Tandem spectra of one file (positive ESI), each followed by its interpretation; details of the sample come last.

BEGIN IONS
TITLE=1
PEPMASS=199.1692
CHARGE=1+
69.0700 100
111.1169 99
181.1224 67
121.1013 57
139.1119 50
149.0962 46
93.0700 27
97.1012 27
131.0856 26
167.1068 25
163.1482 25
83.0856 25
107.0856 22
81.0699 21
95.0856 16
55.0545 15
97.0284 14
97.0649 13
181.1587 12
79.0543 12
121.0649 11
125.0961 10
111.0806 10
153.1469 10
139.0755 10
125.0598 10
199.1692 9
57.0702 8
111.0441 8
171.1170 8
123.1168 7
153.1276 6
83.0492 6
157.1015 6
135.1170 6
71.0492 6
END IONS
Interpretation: Likely formula C12H22O2 ([M+H]+, ion C12H23O2+). Confidence 0.91. Retention time: 1154 s.
Fragment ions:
- 55.0545 = C4H7+
- 57.0702 = C4H9+
- 69.0700 = C5H9+
- 71.0492 = C4H7O+
- 79.0543 = C6H7+
- 81.0699 = C6H9+
- 83.0492 = C5H7O+
- 83.0856 = C6H11+
- 93.0700 = C7H9+
- 95.0856 = C7H11+
- 97.0649 = C6H9O+
- 97.1012 = C7H13+
- 107.0856 = C8H11+ (C4H12O2 lost)
- 111.0806 = C7H11O+ (C5H12O lost)
- 111.1169 = C8H15+ (C4H8O2 lost)
- 121.1013 = C9H13+ (C3H10O2 lost)
- 123.1168 = C9H15+ (C3H8O2 lost)
- 125.0961 = C8H13O+ (C4H10O lost)
- 135.1170 = C10H15+ (C2H8O2 lost)
- 139.1119 = C9H15O+ (C3H8O lost)
- 153.1276 = C10H17O+ (C2H6O lost)
- 163.1482 = C12H19+ (2 H2O lost)
- 181.1587 = C12H21O+ (H2O lost)
- 199.1692 = precursor

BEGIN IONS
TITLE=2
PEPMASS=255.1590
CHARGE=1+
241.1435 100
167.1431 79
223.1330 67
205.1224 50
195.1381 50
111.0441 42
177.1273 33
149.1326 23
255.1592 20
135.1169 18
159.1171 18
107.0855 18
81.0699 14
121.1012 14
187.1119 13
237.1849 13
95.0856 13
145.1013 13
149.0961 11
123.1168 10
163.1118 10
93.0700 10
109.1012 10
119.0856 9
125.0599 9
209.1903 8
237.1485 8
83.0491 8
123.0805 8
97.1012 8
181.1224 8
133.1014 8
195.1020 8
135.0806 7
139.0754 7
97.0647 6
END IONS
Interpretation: Composition C14H23O4+; not identified further. Confidence 1.00. Retention time: 1154 s.
Fragment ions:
- 81.0699 = C6H9+
- 83.0491 = C5H7O+
- 93.0700 = C7H9+
- 95.0856 = C7H11+
- 97.0647 = C6H9O+
- 97.1012 = C7H13+
- 107.0855 = C8H11+
- 109.1012 = C8H13+
- 111.0441 = C6H7O2+
- 119.0856 = C9H11+
- 121.1012 = C9H13+
- 123.0805 = C8H11O+
- 123.1168 = C9H15+
- 125.0599 = C7H9O2+
- 133.1014 = C10H13+
- 135.0806 = C9H11O+
- 135.1169 = C10H15+
- 139.0754 = C8H11O2+
- 145.1013 = C11H13+
- 149.0961 = C10H13O+
- 149.1326 = C11H17+
- 159.1171 = C12H15+ (C2H8O4 lost)
- 163.1118 = C11H15O+ (C3H8O3 lost)
- 167.1431 = C11H19O+ (C3H4O3 lost)
- 177.1273 = C12H17O+ (C2H6O3 lost)
- 181.1224 = C11H17O2+ (C3H6O2 lost)
- 187.1119 = C13H15O+ (CH8O3 lost)
- 195.1020 = C11H15O3+ (C3H8O lost)
- 195.1381 = C12H19O2+ (C2H4O2 lost)
- 205.1224 = C13H17O2+ (CH6O2 lost)
- 223.1330 = C13H19O3+ (CH4O lost)
- 237.1485 = C14H21O3+ (H2O lost)
- 241.1435 = C13H21O4+ (CH2 lost)
- 255.1592 = precursor

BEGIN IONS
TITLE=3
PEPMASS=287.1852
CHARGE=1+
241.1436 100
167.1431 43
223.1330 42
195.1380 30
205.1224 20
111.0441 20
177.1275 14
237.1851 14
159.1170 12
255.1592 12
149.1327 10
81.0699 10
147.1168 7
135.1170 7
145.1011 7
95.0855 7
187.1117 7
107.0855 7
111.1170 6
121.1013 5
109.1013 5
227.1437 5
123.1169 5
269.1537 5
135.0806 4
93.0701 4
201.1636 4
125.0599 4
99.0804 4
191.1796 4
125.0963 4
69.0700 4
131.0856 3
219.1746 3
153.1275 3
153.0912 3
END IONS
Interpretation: Likely formula C15H26O5 ([M+H]+, ion C15H27O5+). Confidence 0.97. Retention time: 1156 s.
Fragment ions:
- 81.0699 = C6H9+
- 93.0701 = C7H9+
- 95.0855 = C7H11+
- 107.0855 = C8H11+
- 109.1013 = C8H13+
- 111.0441 = C6H7O2+
- 111.1170 = C8H15+
- 121.1013 = C9H13+
- 123.1169 = C9H15+
- 135.0806 = C9H11O+
- 135.1170 = C10H15+
- 145.1011 = C11H13+
- 147.1168 = C11H15+
- 149.1327 = C11H17+
- 159.1170 = C12H15+
- 167.1431 = C11H19O+
- 177.1275 = C12H17O+
- 187.1117 = C13H15O+
- 195.1380 = C12H19O2+ (C3H8O3 lost)
- 205.1224 = C13H17O2+ (C2H10O3 lost)
- 223.1330 = C13H19O3+ (C2H8O2 lost)
- 241.1436 = C13H21O4+ (C2H6O lost)
- 255.1592 = C14H23O4+ (CH4O lost)

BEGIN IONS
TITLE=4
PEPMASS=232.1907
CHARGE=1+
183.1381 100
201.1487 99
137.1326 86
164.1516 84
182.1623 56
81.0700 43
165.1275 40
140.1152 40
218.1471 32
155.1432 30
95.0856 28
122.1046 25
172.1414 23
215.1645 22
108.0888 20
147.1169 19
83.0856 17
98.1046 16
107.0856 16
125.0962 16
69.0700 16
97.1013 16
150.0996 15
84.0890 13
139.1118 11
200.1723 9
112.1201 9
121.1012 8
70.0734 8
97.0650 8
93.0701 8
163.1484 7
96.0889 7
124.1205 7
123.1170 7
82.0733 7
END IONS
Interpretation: Likely formula C12H22O3 ([M+NH4]+, ion C12H26NO3+). Confidence 0.98. Retention time: 1155 s.
Fragment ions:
- 69.0700 = C5H9+
- 81.0700 = C6H9+
- 83.0856 = C6H11+
- 93.0701 = C7H9+
- 95.0856 = C7H11+
- 97.0650 = C6H9O+
- 97.1013 = C7H13+
- 107.0856 = C8H11+
- 121.1012 = C9H13+
- 123.1170 = C9H15+
- 125.0962 = C8H13O+
- 137.1326 = C10H17+ (C2H9NO3 lost)
- 139.1118 = C9H15O+ (C3H11NO2 lost)
- 147.1169 = C11H15+ (CH11NO3 lost)
- 155.1432 = C10H19O+ (C2H7NO2 lost)
- 165.1275 = C11H17O+ (CH9NO2 lost)
- 183.1381 = C11H19O2+ (CH7NO lost)
- 201.1487 = C11H21O3+ (CH5N lost)
- 215.1645 = C12H23O3+ (NH3 lost)

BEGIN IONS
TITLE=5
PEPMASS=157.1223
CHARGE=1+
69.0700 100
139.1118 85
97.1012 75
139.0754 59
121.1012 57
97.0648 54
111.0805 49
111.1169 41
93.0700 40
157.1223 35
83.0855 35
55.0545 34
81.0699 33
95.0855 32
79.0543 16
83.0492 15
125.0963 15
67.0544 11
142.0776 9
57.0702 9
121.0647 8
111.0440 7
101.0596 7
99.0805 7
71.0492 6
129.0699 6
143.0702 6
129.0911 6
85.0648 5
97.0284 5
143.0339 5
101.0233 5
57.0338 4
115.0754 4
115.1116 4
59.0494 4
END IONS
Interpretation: Composition C9H17O2+; not identified further. Likely class: Lactones. Confidence 1.00. Retention time: 1157 s.
Fragment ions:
- 55.0545 = C4H7+
- 57.0338 = C3H5O+
- 57.0702 = C4H9+
- 59.0494 = C3H7O+ (C6H10O lost)
- 67.0544 = C5H7+ (C4H10O2 lost)
- 69.0700 = C5H9+ (C4H8O2 lost)
- 71.0492 = C4H7O+ (C5H10O lost)
- 79.0543 = C6H7+ (C3H10O2 lost)
- 81.0699 = C6H9+ (C3H8O2 lost)
- 83.0492 = C5H7O+ (C4H10O lost)
- 83.0855 = C6H11+ (C3H6O2 lost)
- 85.0648 = C5H9O+ (C4H8O lost)
- 93.0700 = C7H9+ (C2H8O2 lost)
- 95.0855 = C7H11+ (C2H6O2 lost)
- 97.0648 = C6H9O+ (C3H8O lost)
- 97.1012 = C7H13+ (C2H4O2 lost)
- 99.0805 = C6H11O+ (C3H6O lost)
- 101.0596 = C5H9O2+ (C4H8 lost)
- 111.0805 = C7H11O+ (C2H6O lost)
- 111.1169 = C8H15+ (CH2O2 lost)
- 115.0754 = C6H11O2+ (C3H6 lost)
- 115.1116 = C7H15O+ (C2H2O lost)
- 121.1012 = C9H13+ (2 H2O lost)
- 125.0963 = C8H13O+ (CH4O lost)
- 129.0911 = C7H13O2+ (C2H4 lost)
- 139.1118 = C9H15O+ (H2O lost)
- 157.1223 = precursor

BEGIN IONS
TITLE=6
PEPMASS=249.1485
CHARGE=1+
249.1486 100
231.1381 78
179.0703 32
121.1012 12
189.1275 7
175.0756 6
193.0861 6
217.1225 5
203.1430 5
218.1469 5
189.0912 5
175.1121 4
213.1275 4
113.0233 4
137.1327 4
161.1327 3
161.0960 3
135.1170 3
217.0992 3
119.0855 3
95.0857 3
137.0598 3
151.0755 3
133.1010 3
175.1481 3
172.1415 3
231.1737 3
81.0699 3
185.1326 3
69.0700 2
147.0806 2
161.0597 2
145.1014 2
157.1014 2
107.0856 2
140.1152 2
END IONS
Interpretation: Composition C15H21O3+; not identified further. Confidence 1.00. Retention time: 1155 s.
Fragment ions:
- 113.0233 = C5H5O3+
- 121.1012 = C9H13+
- 137.1327 = C10H17+
- 161.1327 = C12H17+ (C3H4O3 lost)
- 175.0756 = C11H11O2+ (C4H10O lost)
- 175.1121 = C12H15O+ (C3H6O2 lost)
- 179.0703 = C10H11O3+ (C5H10 lost)
- 189.0912 = C12H13O2+ (C3H8O lost)
- 189.1275 = C13H17O+ (C2H4O2 lost)
- 193.0861 = C11H13O3+ (C4H8 lost)
- 203.1430 = C14H19O+ (CH2O2 lost)
- 213.1275 = C15H17O+ (2 H2O lost)
- 217.1225 = C14H17O2+ (CH4O lost)
- 231.1381 = C15H19O2+ (H2O lost)
- 249.1486 = precursor

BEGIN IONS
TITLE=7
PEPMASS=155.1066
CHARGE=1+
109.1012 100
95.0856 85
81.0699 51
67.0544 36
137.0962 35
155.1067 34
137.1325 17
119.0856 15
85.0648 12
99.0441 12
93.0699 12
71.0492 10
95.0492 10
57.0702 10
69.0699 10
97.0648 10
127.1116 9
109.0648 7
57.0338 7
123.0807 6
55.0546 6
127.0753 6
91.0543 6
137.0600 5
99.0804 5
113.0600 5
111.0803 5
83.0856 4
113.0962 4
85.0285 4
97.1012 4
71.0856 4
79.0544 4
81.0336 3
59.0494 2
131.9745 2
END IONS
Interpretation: Composition C9H15O2+; not identified further. Confidence 1.00. Retention time: 1152 s.
Fragment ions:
- 55.0546 = C4H7+
- 57.0338 = C3H5O+ (C6H10O lost)
- 57.0702 = C4H9+ (C5H6O2 lost)
- 67.0544 = C5H7+ (C4H8O2 lost)
- 69.0699 = C5H9+ (C4H6O2 lost)
- 71.0492 = C4H7O+ (C5H8O lost)
- 81.0699 = C6H9+ (C3H6O2 lost)
- 83.0856 = C6H11+ (C3H4O2 lost)
- 85.0648 = C5H9O+ (C4H6O lost)
- 91.0543 = C7H7+ (C2H8O2 lost)
- 93.0699 = C7H9+ (C2H6O2 lost)
- 95.0492 = C6H7O+ (C3H8O lost)
- 95.0856 = C7H11+ (C2H4O2 lost)
- 97.0648 = C6H9O+ (C3H6O lost)
- 99.0441 = C5H7O2+ (C4H8 lost)
- 99.0804 = C6H11O+ (C3H4O lost)
- 109.0648 = C7H9O+ (C2H6O lost)
- 109.1012 = C8H13+ (CH2O2 lost)
- 111.0803 = C7H11O+ (C2H4O lost)
- 113.0600 = C6H9O2+ (C3H6 lost)
- 113.0962 = C7H13O+ (C2H2O lost)
- 119.0856 = C9H11+ (2 H2O lost)
- 123.0807 = C8H11O+ (CH4O lost)
- 127.0753 = C7H11O2+ (C2H4 lost)
- 127.1116 = C8H15O+ (CO lost)
- 137.0962 = C9H13O+ (H2O lost)
- 155.1067 = precursor

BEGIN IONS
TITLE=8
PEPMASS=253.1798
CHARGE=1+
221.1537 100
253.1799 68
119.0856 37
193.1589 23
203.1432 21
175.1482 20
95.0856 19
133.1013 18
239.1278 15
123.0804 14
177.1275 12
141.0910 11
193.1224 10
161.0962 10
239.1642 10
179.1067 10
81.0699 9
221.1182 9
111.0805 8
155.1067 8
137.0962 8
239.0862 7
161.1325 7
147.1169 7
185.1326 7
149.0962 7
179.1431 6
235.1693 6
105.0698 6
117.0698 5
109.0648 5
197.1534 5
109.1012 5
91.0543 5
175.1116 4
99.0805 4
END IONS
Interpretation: Composition C15H25O3+; not identified further. Confidence 1.00. Retention time: 1154 s.
Fragment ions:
- 81.0699 = C6H9+
- 91.0543 = C7H7+
- 95.0856 = C7H11+
- 99.0805 = C6H11O+
- 105.0698 = C8H9+
- 109.0648 = C7H9O+
- 109.1012 = C8H13+
- 111.0805 = C7H11O+
- 117.0698 = C9H9+
- 119.0856 = C9H11+
- 123.0804 = C8H11O+
- 133.1013 = C10H13+
- 137.0962 = C9H13O+
- 141.0910 = C8H13O2+
- 147.1169 = C11H15+
- 149.0962 = C10H13O+
- 155.1067 = C9H15O2+ (C6H10O lost)
- 161.1325 = C12H17+ (C3H8O3 lost)
- 175.1116 = C12H15O+ (C3H10O2 lost)
- 175.1482 = C13H19+ (C2H6O3 lost)
- 177.1275 = C12H17O+ (C3H8O2 lost)
- 179.1067 = C11H15O2+ (C4H10O lost)
- 179.1431 = C12H19O+ (C3H6O2 lost)
- 185.1326 = C14H17+ (CH8O3 lost)
- 193.1224 = C12H17O2+ (C3H8O lost)
- 193.1589 = C13H21O+ (C2H4O2 lost)
- 197.1534 = C12H21O2+ (C3H4O lost)
- 203.1432 = C14H19O+ (CH6O2 lost)
- 221.1537 = C14H21O2+ (CH4O lost)
- 235.1693 = C15H23O2+ (H2O lost)
- 239.1642 = C14H23O3+ (CH2 lost)
- 253.1799 = precursor

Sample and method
Listed for the study as a whole: Synechococcus, environmental samples
Acquired on: Q Exactive HF
Preparation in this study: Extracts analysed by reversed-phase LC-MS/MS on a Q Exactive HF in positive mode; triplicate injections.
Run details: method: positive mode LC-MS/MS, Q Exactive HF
Title: DOM Interlab-LCMS 2021 - Lab24
